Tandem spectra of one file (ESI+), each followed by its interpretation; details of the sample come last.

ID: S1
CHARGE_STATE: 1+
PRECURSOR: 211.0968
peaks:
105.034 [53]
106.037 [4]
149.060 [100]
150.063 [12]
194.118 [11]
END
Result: C11H15O4+; most likely C11H14O4 as [M+H]+. No structure assigned. Likely class: Benzene and substituted derivatives. RT 19 s.
Assigned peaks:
  149.060 C9H9O2+
  105.034 C7H5O+
Structure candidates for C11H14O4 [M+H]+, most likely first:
  2-(2-Hydroxyethoxy)ethyl benzoate, O=C(OCCOCCO)c1ccccc1 (57%)
  none of these (43%)

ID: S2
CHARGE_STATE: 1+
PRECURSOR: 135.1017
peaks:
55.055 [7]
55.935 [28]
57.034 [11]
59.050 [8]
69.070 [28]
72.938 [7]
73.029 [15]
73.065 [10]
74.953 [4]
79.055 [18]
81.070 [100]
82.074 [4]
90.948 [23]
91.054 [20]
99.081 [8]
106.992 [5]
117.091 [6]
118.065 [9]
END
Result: C6H15O3+; most likely C6H14O3 as [M+H]+. No structure assigned. RT 24 s.
Assigned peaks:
  117.091 C6H13O2+
  99.081 C6H11O+
  81.070 C6H9+
  73.065 C4H9O+
  73.029 C3H5O2+
  69.070 C5H9+
  59.050 C3H7O+
  57.034 C3H5O+
  55.055 C4H7+
Structure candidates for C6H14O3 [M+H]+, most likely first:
  Trimethylolpropane, CCC(CO)(CO)CO (27%)
  1,2,6-Hexanetriol, OCCCCC(O)CO (7%)
  2-methylpentane-1,2,4-triol, CC(O)CC(C)(O)CO (5%)
  none of these (61%)

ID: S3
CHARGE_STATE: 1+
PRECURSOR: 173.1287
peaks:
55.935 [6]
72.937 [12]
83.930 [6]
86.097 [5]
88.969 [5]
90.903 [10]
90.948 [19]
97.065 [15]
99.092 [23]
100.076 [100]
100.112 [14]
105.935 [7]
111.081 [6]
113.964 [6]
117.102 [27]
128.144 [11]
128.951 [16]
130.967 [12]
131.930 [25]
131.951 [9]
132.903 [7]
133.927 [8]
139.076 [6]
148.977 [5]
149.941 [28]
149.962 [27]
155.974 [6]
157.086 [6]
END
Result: C8H17N2O2+; most likely C8H16N2O2 as [M+H]+. No structure assigned. RT 36 s.
Assigned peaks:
  117.102 C5H13N2O+
  111.081 C7H11O+
  100.112 C6H14N+
  100.076 C5H10NO+
  99.092 C5H11N2+
  97.065 C6H9O+
  86.097 C5H12N+
Structure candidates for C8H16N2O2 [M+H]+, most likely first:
  N-[2-(propanoylamino)ethyl]propanamide, CCC(=O)NCCNC(=O)CC (13%)
  none of these (87%)

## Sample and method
Instrument: Q Exactive
Sample: method: C18 positive mode DDA Q Exactive; run type: pooled QC
Project: Maternal Infant Mouse Antibiotics
